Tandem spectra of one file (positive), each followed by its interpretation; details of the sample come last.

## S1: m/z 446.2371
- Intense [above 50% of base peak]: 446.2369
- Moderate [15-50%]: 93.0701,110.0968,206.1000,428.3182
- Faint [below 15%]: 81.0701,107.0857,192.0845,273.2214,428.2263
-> Best ion formula, uncertain: C25H36NO4S+. It comes off at 3.0 min.

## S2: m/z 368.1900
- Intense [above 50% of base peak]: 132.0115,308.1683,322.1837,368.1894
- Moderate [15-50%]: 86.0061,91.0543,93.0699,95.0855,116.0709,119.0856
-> Likely formula C19H29NO4S ([M+H]+, ion C19H30NO4S+). It comes off at 3.0 min.

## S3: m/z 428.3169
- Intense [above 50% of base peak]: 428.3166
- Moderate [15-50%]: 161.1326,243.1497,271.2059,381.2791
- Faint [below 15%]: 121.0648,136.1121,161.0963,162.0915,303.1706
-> Best ion formula, uncertain: C27H42NO3+. It comes off at 3.0 min.

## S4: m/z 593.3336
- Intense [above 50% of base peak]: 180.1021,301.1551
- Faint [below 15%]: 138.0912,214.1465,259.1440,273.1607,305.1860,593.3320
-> Fragment formulas: 301.1551 C17H21N2O3+, 273.1607 C16H21N2O2+, 180.1021 C10H14NO2+. The ion is C33H45N4O6+. Class: Tetrapyrroles and derivatives. It comes off at 3.1 min.

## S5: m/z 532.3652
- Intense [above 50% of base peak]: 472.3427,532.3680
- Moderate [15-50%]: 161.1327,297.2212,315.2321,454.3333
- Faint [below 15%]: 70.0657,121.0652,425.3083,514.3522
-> No annotation. It comes off at 3.1 min.

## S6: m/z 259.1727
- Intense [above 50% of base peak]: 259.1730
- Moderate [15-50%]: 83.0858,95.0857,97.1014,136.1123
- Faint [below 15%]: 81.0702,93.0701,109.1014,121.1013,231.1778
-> The ion is C14H27O2S+. It comes off at 3.1 min.

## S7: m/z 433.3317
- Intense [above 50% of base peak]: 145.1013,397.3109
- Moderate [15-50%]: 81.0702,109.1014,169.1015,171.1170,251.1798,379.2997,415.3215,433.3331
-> The ion is C27H45O4+. It comes off at 3.2 min.

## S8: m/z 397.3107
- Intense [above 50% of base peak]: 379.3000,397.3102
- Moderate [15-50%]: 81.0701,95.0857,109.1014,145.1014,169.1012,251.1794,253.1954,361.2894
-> The ion is C27H41O2+. Class: Steroids and steroid derivatives. Possibly an in-source product of S7. It comes off at 3.2 min.

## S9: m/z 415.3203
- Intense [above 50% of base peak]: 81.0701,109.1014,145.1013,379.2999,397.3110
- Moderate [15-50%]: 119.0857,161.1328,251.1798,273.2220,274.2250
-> Main product ions: 397.3110 C27H41O2+, 379.2999 C27H39O+, 273.2220 C19H29O+, 161.1328 C12H17+, 145.1013 C11H13+, 109.1014 C8H13+. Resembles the [M+H-2H2O]+ spectrum of 5beta-Bufol (CC(CCCC(C)(O)CO)C1CCC2C3C(O)CC4CC(O)CCC4(C)C3CC(O)C12C, m/z 417.3363); the precursor differs by -H2. That gives C27H43O3+. The link is tentative. Possibly an in-source product of S7. It comes off at 3.2 min.

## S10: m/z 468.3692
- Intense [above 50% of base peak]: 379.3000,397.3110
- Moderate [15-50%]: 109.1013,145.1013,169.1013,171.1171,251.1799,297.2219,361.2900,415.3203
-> Likely formula C27H46O5 ([M+NH4]+, ion C27H50NO5+). It comes off at 3.2 min.

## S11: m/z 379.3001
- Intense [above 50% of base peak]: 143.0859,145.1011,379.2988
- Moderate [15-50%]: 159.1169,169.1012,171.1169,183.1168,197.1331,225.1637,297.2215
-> The ion is C27H39O+. Class: Steroids and steroid derivatives. It comes off at 3.2 min.

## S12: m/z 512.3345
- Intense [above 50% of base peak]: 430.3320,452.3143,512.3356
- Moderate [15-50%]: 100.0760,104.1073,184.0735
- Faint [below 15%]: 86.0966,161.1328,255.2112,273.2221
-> Likely formula C29H47NO5 ([M+Na]+, ion C29H47NNaO5+). It comes off at 3.2 min.
Ranked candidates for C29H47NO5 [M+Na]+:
  0.15 CC(=O)OC1CC(CO)CNC12OC1CC3C4CCC5CC(O)CCC5(C)C4CCC3(C)C1C2C (in silico)
  0.06 CC(=O)OC1CCC2(C)C(CCC3C2CCC2(C)C3CC3OC4(NCC(CO)CC4O)C(C)C32)C1 (in silico)
  0.79 not listed

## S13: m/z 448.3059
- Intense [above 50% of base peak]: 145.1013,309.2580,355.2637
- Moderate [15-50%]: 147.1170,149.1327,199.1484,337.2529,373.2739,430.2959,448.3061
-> Fragment formulas: 309.2580 C23H33+, 145.1013 C11H13+. The ion is C26H42NO5+. Class: Steroids and steroid derivatives. It comes off at 3.2 min.

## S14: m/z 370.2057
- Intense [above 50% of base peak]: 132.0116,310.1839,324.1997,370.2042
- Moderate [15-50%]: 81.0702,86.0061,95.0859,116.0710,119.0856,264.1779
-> Likely formula C19H31NO4S ([M+H]+, ion C19H32NO4S+). It comes off at 3.3 min.

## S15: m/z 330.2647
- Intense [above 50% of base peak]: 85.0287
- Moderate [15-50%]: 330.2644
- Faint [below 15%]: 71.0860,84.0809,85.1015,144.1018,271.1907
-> acylcarnitine; CAR 11:0; C18H35NO4; [M+H]+. It comes off at 3.3 min.

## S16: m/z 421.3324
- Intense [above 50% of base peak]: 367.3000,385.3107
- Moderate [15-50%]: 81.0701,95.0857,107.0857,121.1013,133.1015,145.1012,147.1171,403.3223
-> The ion is C26H45O4+. It comes off at 3.3 min.

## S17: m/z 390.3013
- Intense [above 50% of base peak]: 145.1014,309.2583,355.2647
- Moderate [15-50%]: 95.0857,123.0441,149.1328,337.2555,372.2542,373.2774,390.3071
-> Assigned ions: 355.2647 C24H35O2+, 309.2583 C23H33+, 145.1014 C11H13+, 123.0441 C7H7O2+. The ion is C24H40NO3+. Class: Steroids and steroid derivatives. It comes off at 3.4 min.
Ranked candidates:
  0.07 CC(CCC(=O)O)C1CCC2C3=CCC4CCCCC4(C)C3CC(=O)C21C as [M+NH4]+ (in silico)
  0.03 CC(CCC(=O)O)C1CCC2C3CCC4CC(N)CCC4(C)C3CC(=O)C12C as [M+H]+ (in silico)
  0.90 not listed

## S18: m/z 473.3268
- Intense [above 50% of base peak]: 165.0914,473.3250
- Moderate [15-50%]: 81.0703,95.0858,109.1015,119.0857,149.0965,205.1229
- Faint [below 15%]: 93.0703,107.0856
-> Fragment formulas: 165.0914 C10H13O2+, 149.0965 C10H13O+. The ion is C29H45O5+. It comes off at 3.4 min.
Ranked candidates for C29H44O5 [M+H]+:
  0.34 COc1cc(C)c(OC)c(CC=C(C)CC(O)CC2(C)CC3C(O)C4OC4CC2(C)C3(C)C)c1
  0.04 COc1cc(C)c(OC)c(CC=C(C)CC(=O)C=C(C)CCCC(C)C(=O)CCC(C)(C)O)c1
  0.03 COc1cc(C)c(OC)c(CC=C(C)CC(=O)C=C(C)CCC=C(C)CCC(O)C(C)(C)O)c1
  0.03 CC(=CCCC(C)=CCCC(C)(O)CCC1=C(C)C(=O)C(C)=C(C)C1=O)CCC=C(CO)CO
  0.56 not listed

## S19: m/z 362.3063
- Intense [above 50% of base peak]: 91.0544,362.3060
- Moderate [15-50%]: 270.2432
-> The ion is C23H40NO2+. It comes off at 3.4 min.

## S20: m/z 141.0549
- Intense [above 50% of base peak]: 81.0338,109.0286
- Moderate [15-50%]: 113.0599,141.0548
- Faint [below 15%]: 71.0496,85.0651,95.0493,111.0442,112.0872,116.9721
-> The ion is C7H9O3+. May be an in-source fragment. It comes off at 3.5 min.

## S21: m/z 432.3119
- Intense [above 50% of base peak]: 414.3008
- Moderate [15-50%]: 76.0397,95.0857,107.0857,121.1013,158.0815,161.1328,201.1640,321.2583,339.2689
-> Fragment formulas: 414.3008 C26H40NO3+, 339.2689 C24H35O+, 76.0397 C2H6NO2+. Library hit: Glycoursodeoxycholic acid; C26H43NO5; [M+H-H2O]+; CC(CCC(=O)NCC(=O)O)C1CCC2C3C(O)CC4CC(O)CCC4(C)C3CCC12C. It comes off at 3.5 min.

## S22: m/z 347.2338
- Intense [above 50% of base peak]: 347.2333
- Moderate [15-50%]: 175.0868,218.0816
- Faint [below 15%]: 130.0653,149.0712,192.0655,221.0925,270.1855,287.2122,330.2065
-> Main product ions: 218.0816 C12H12NO3+, 175.0868 C10H11N2O+. Likely formula C20H30N2O3 ([M+H]+, ion C20H31N2O3+). It comes off at 3.5 min.

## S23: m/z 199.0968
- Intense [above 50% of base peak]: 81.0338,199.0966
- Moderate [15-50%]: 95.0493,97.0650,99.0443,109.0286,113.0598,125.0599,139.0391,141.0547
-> Likely formula C10H14O4 ([M+H]+, ion C10H15O4+). It comes off at 3.5 min.
Ranked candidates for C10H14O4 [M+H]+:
  0.19 2-[5-(methoxymethyl)furan-2-yl]-1,3-dioxane, COCc1ccc(C2OCCCO2)o1
  0.81 not listed

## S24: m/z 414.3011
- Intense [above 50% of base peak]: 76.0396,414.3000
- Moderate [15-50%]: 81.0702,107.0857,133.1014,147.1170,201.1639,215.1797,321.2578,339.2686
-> The ion is C26H40NO3+. It comes off at 3.5 min.

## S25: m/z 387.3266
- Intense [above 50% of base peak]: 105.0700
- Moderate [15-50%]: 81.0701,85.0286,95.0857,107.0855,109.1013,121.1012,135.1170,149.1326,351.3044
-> Peaks explained: 105.0700 C8H9+, 95.0857 C7H11+, 85.0286 C4H5O2+. The ion is C26H43O2+. It comes off at 3.5 min.

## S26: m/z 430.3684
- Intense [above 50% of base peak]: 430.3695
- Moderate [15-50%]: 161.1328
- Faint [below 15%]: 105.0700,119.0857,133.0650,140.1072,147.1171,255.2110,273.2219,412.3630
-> Likely formula C28H47NO2 ([M+H]+, ion C28H48NO2+). Class: Steroids and steroid derivatives. It comes off at 3.5 min.
Ranked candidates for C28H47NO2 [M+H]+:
  0.20 28-Methylspirosolan-3-ol, CC1CCC2(OC3CC4C5CCC6CC(O)CCC6(C)C5CCC4(C)C3C2C)N(C)C1
  0.13 CCC1C2C(CC3C4CCC5CC(O)CCC5(C)C4CCC32C)OC12CCC(C)CN2
  0.08 COC1CCC2(C)C(CCC3C2CCC2(C)C3CC3OC4(CCC(C)CN4)C(C)C32)C1
  0.59 not listed

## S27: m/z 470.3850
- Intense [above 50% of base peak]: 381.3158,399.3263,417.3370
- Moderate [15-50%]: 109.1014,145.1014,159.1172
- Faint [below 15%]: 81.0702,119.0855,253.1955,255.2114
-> Level 3: related to the [M+NH4]+ ion of trihydroxycholestanoic acid, CC(CCCC(C)C1CCC2C3C(O)CC4CC(O)CCC4(C)C3CC(O)C12C)C(=O)O, with +H2 (+2.0157 Da). Ion C27H52NO5+, neutral C27H48O5. Reads as two more hydrogens (a reduced form). Treat the relationship as a lead only. It comes off at 3.5 min.

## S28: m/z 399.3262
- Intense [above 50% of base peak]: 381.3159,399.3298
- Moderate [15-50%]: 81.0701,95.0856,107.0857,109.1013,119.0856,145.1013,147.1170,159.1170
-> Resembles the [M+H]+ spectrum of Ergosterol (CC(C)C(C)C=CC(C)C1CCC2C3=CC=C4CC(O)CCC4(C)C3CCC21C, m/z 397.3465); the precursor differs by +O -CH2. Likely C27H42O2, observed as [M+H]+. The link is tentative. Possibly an in-source product of S27. It comes off at 3.5 min.

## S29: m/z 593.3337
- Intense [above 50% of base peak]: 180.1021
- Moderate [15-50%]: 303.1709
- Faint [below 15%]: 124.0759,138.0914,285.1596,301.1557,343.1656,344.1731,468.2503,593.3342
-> Peaks explained: 343.1656 C19H23N2O4+, 303.1709 C17H23N2O3+, 180.1021 C10H14NO2+, 124.0759 C7H10NO+. Likely formula C33H44N4O6 ([M+H]+, ion C33H45N4O6+). It comes off at 3.6 min.
Ranked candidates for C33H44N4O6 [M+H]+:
  0.62 Urobilinogen, CCC1=C(C)C(Cc2[nH]c(Cc3[nH]c(CC4NC(=O)C(C)=C4CC)c(C)c3CCC(=O)O)c(CCC(=O)O)c2C)NC1=O
  0.06 CCC1=C(C)C(Cc2[nH]c(Cc3[nH]c(CC4NC(=O)C(CC)=C4C)c(C)c3CCC(=O)O)c(CCC(=O)O)c2C)NC1=O
  0.32 not listed

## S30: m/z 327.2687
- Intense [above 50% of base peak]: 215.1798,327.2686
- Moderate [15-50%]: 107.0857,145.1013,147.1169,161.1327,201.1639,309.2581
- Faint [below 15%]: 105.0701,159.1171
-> The ion is C23H35O+. It comes off at 3.6 min.

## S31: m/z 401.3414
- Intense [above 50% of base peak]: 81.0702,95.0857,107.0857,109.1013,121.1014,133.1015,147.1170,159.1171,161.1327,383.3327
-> Peaks explained: 107.0857 C8H11+, 95.0857 C7H11+. [M+H-2H2O]+ of C27H48O4. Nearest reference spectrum 5beta-Cholestane-3alpha,7alpha,12alpha,26-tetrol, CC(CO)CCCC(C)C1CCC2C3C(O)CC4CC(O)CCC4(C)C3CC(O)C12C; the fit is partial, so an isomer is as likely. It comes off at 3.6 min.

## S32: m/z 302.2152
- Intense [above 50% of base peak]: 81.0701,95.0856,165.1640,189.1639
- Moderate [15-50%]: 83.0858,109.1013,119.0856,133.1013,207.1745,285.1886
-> Best ion formula, uncertain: C16H32NO2S+. It comes off at 3.6 min.

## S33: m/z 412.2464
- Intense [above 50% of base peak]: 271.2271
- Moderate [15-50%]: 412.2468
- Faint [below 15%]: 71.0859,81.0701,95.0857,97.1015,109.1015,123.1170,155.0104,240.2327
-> Level 3: LPE 13:0 | C18H38NO7P | [M+H]+. It comes off at 3.6 min.

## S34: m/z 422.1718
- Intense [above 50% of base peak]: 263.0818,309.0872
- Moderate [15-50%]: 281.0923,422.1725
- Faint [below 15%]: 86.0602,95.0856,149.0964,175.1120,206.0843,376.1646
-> Likely formula C23H23N3O5 ([M+H]+, ion C23H24N3O5+). It comes off at 3.6 min.

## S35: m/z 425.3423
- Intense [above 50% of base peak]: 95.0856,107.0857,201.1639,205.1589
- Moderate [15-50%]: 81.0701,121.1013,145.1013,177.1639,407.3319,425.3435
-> Fragments: 205.1589 C14H21O+, 201.1639 C15H21+, 107.0857 C8H11+, 95.0856 C7H11+. Level 3: related to the [M+H]+ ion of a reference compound, CC(=CCCC(C)C1CCC2(C)C3=CCC4C(C)(C)C(=O)CCC4(C)C3CCC12C)C(=O)O, with -CH2O (-30.0106 Da). Ion C29H45O2+, neutral C29H44O2. The formula is firmer than the structure. It comes off at 3.7 min.

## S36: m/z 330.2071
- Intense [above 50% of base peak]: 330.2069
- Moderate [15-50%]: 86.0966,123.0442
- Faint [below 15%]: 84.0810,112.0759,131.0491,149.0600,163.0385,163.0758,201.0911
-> Fragment formulas: 123.0442 C7H7O2+, 112.0759 C6H10NO+, 86.0966 C5H12N+. Likely formula C20H27NO3 ([M+H]+, ion C20H28NO3+). It comes off at 3.7 min.
Ranked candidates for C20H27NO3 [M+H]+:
  0.18 O=C(C=CC=CCCCCc1ccc(O)c(O)c1)N1CCCCC1 (in silico)
  0.82 not listed

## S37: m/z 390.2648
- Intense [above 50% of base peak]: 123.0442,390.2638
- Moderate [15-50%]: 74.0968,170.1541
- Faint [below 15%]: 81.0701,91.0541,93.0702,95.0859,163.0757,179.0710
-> The ion is C23H36NO4+. It comes off at 3.7 min.

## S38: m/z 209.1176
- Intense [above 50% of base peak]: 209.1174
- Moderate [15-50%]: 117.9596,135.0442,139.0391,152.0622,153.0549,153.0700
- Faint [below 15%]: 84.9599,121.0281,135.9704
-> The ion is C12H17O3+. It comes off at 3.7 min.

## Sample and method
Organisms in the study include: Homo sapiens, Solanum lycopersicum
Acquired on: Q Exactive
Preparation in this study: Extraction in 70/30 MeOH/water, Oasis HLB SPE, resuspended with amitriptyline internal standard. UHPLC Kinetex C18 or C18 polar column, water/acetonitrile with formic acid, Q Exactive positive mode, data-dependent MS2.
Study design: Benchmark dataset of mixtures of four extracts (human serum reference material, two human fecal samples, tomato seedling) combined at defined ratios. Runs were acquired on a Q Exactive under three chromatographic conditions to test ordination methods on gradients of sample proportions.
Sample metadata: extract: 70/30 methanol/water, SPE; group: mixture percent fecal 1_fecal 2_tomato_serum: 0_50_0_50; method: C18-RTshift chromatography, positive mode, Q Exactive; material: mixture of extracts
Title: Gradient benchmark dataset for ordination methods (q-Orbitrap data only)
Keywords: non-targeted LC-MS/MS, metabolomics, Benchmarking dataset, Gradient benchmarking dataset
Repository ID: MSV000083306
